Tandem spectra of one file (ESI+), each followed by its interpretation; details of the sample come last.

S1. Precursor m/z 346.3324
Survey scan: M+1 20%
{346.3322   100 precursor / 284.2953   15 C18H38NO+ (loss of C2H6O2) / 146.1179   9 C7H16NO2+ / 118.0867   5 C5H12NO2+ / 310.2914   3 / 164.1285   2 C7H18NO3+ / 102.0919   1 C5H12NO+ / 328.3217   1 C20H42NO2+ (loss of H2O) / 88.0764   1 C4H10NO+ / 80.9485   1 / 57.0707   1 C4H9+ / 71.0863   1 C5H11+ / 302.3054   1 C18H40NO2+ (loss of C2H4O) / 328.3022   1}
Interpretation: Likely formula C20H43NO3 ([M+H]+, ion C20H44NO3+). Class: Organonitrogen compounds. Estimated probability 0.85. Retention time: 96 s. Collision energy 27.5.
Ranked candidates for C20H43NO3 [M+H]+: CCCCCCCCCCCCCOCCCN(CCO)CCO (in silico) 12% | CC(C)CCCCCCCCCCOCCCN(CCO)CCO 9% | none of these 79%

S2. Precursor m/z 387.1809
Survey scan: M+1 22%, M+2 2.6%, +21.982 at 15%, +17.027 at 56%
{105.0705   100 C8H9+}
Interpretation: The ion is C22H27O6+. Estimated probability 0.99. Retention time: 63 s. Collision energy 27.5.

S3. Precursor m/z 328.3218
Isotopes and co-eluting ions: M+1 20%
{328.3217   100 precursor / 184.2065   6 C12H26N+ / 98.9849   5 / 310.3109   4 C20H40NO+ (loss of H2O) / 106.0869   3 / 57.0708   2 C4H9+ / 164.9210   2 / 88.0764   2 / 159.0422   2 / 81.0706   1 C6H9+ / 58.0660   1 / 96.9622   1 / 96.9651   1 / 104.0713   1 / 89.0603   1 / 83.0862   1 C6H11+ / 69.0707   1 C5H9+ / 58.0741   1 / 95.0862   1 C7H11+ / 71.0863   1 C5H11+ / 188.2011   1 C11H26NO+ / 110.1050   1}
Interpretation: The ion is C20H42NO2+. Estimated probability 1.00. Retention time: 111 s. Collision energy 27.5.

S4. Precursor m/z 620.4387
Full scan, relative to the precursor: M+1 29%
{133.0864   100 C6H13O3+ / 89.0604   99 C4H9O2+ / 57.0708   51 C4H9+ / 277.2168   46 C18H29O2+ / 233.1906   40 C16H25O+ / 121.0655   26 C8H9O+ / 177.1129   24 C8H17O4+ / 87.0448   23 C4H7O2+ / 165.0914   21 C10H13O2+ / 149.1176   21 C7H17O3+ / 96.9636   15 / 147.0808   13 C10H11O+ / 107.0708   11 C4H11O3+ / 149.0968   8 C10H13O+ / 277.2029   6 / 184.0739   6 / 191.1073   6 C12H15O2+ / 121.1229   5 / 164.9207   5 / 171.9745   5 / 301.8175   5 / 87.0810   5 C5H11O+}
Interpretation: Likely formula C32H58O10 ([M+NH4]+, ion C32H62NO10+). Estimated probability 0.96. Retention time: 107 s. Collision energy 27.5.
Ranked candidates for C32H58O10 [M+NH4]+: Igepal CA, CC(C)(C)CC(C)(C)c1ccc(OCCOCCOCCOCCOCCOCCOCCOCCOCCO)cc1 48% | CCCCCCCCc1ccc(OCCOCCOCCOCCOCCOCCOCCOCCOCCO)cc1 10% | none of these 42%

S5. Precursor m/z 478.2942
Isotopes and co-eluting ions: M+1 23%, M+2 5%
{337.2743   100 C21H37O3+ / 62.0609   26 C2H8NO+ / 96.9632   15 / 306.2795   11 C20H36NO+ / 81.0706   10 C6H9+ / 95.0862   10 C7H11+ / 358.1507   7 / 164.9210   6 / 109.1018   6 C8H13+ / 83.0863   5 C6H11+ / 67.0551   5 C5H7+ / 121.1018   5 C9H13+ / 123.1171   4 C9H15+ / 155.0108   4 C3H8O5P+}
Interpretation: Fragments are those of a lysophosphatidylethanolamine. Mass fits LPE 18:2, C23H44NO7P, as [M+H]+. Retention time: 155 s. Collision energy 27.5.

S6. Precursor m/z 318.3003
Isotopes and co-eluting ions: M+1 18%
{318.3000   100 precursor / 256.2640   37 C16H34NO+ (loss of C2H6O2) / 282.2602   11 / 300.2896   3 C18H38NO2+ (loss of H2O) / 113.0610   3 C6H9O2+ / 88.0771   2 / 274.2745   2 C16H36NO2+ (loss of C2H4O) / 114.0734   2}
Interpretation: The ion is C18H40NO3+. Estimated probability 0.99. Retention time: 65 s. Collision energy 27.5.

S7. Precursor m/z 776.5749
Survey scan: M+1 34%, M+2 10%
{89.0604   100 C4H9O2+ / 133.0863   63 C6H13O3+ / 57.0708   39 C4H9+ / 71.0864   32 C5H11+ / 149.1176   27 C7H17O3+ / 85.1019   25 C6H13+ / 87.0448   15 C4H7O2+ / 177.1124   15 C8H17O4+ / 117.0914   11 C6H13O2+ / 73.0657   10 C4H9O+ / 96.9640   10 / 69.0707   8 C5H9+ / 107.0708   8 C4H11O3+ / 87.0812   7 C5H11O+ / 159.0767   5 / 99.1174   5 C7H15+ / 169.1956   4 C12H25+ / 91.0761   4 C4H11O2+ / 131.0704   4 C6H11O3+ / 121.1228   4}
Interpretation: Likely formula C38H78O14 ([M+NH4]+, ion C38H82NO14+). Class: Organooxygen compounds. Estimated probability 0.90. Retention time: 159 s. Collision energy 27.5.
Ranked candidates for C38H78O14 [M+NH4]+: CCCCCCCCCCCCOCCOCCOCCOCCOCCOCCOCCOCCOCCOCCOCCOCCOCCO 47% | none of these 53%

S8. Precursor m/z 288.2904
{288.2901   100 precursor / 242.2483   43 C15H32NO+ (loss of C2H6O) / 88.0764   28 / 90.9773   18 / 74.0608   12 / 106.0868   9 / 120.0659   9 / 270.2432   7 / 57.0708   4 C4H9+ / 71.0864   4 C5H11+ / 102.0555   4 / 270.2794   4 C17H36NO+ (loss of H2O) / 116.0711   3 / 85.1019   2 C6H13+ / 227.2007   2}
Interpretation: The ion is C17H38NO2+. Estimated probability 1.00. Retention time: 79 s. Collision energy 27.5.

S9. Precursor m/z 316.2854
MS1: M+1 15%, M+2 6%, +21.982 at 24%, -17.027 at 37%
{106.0868   100 C4H12NO2+ / 102.0920   57 C5H12NO+ / 88.0764   52 C4H10NO+ / 96.9638   29 / 255.2326   22 C16H31O2+ (loss of C2H7NO) / 216.1237   20 / 123.1174   17 C9H15+ / 180.8947   10 / 316.2844   9 precursor / 57.0707   8 C4H9+ / 274.1074   7 / 87.0448   7 C4H7O2+ / 176.0923   6 / 83.0863   5 C6H11+ / 228.9935   5 / 85.0654   5 C5H9O+ / 116.0711   5 C5H10NO2+ / 62.0608   4 C2H8NO+ / 70.0659   4 C4H8N+ / 95.0861   4 C7H11+ / 228.1036   4}
Interpretation: The ion is C18H38NO3+. Estimated probability 0.99. Retention time: 164 s. Collision energy 27.5.
Ranked candidates for C18H37NO3 [M+H]+: N,N-bis(2-hydroxyethyl)tetradecanamide, CCCCCCCCCCCCCC(=O)N(CCO)CCO 11% | none of these 89%

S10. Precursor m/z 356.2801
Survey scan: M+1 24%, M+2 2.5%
{57.0708   100 C4H9+ / 90.9773   93 / 165.0916   92 C10H13O2+ / 121.0652   77 C8H9O+ / 227.1281   74 C12H19O4+ / 220.9349   71 / 96.9650   57 / 89.0605   54 / 133.0862   52 / 164.9208   24 / 139.0754   23 C8H11O2+ / 296.2590   21 C18H34NO2+ (loss of C2H4O2) / 95.0861   20 C7H11+ / 320.2561   18 / 96.9616   17 / 123.1171   15 C9H15+ / 82.9455   13 / 81.0707   13 C6H9+ / 99.0411   12 / 80.9486   11 / 192.1831   10 / 142.1027   10}
Interpretation: The ion is C20H38NO4+. Class: Benzene and substituted derivatives. Estimated probability 0.98. Retention time: 127 s. Collision energy 27.5.

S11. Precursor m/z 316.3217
{316.3216   100 precursor / 102.0920   50 / 216.1236   16 / 123.1172   11 C9H15+ / 180.8948   8 / 96.9640   6 / 116.0710   5 / 81.0706   4 C6H9+ / 176.0921   4 / 62.0609   4 / 87.0447   4 C4H7O2+ / 88.0763   3 / 109.1014   3 C8H13+ / 95.0861   3 C7H11+ / 274.1082   3 / 106.0867   3 / 228.1030   3 / 83.0863   2 C6H11+ / 309.2532   2}
Interpretation: The ion is C19H42NO2+. Estimated probability 0.99. Retention time: 130 s. Collision energy 27.5.

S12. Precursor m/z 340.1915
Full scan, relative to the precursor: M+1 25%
{179.1309   100 C11H17NO+• / 112.0762   88 C6H10NO+ / 340.1915   70 precursor / 161.0601   52 C10H9O2+ / 131.0495   34 C9H7O+ / 86.0972   16 C5H12N+ / 138.0918   11 C8H12NO+ / 84.0815   11 C5H10N+ / 96.9650   9 / 322.2495   8 / 80.9487   8 / 155.1434   7 C10H19O+ / 227.1067   7 C15H15O2+ / 69.0707   7 C5H9+ / 255.1025   7 C16H15O3+ (loss of C5H11N) / 164.1073   6 C10H14NO+ / 135.0443   5 C8H7O2+ / 85.0894   5 / 96.9620   5}
Interpretation: The ion is C21H26NO3+. Class: Benzodioxoles. Estimated probability 0.99. Retention time: 89 s. Collision energy 27.5.

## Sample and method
Species: Homo sapiens
Mass spectrometer: Thermo Q Exactive Orbitrap
Clinical group: healthy
Material: adipose tissue
Extract: acetonitrile phase (polar lipids)
Sample: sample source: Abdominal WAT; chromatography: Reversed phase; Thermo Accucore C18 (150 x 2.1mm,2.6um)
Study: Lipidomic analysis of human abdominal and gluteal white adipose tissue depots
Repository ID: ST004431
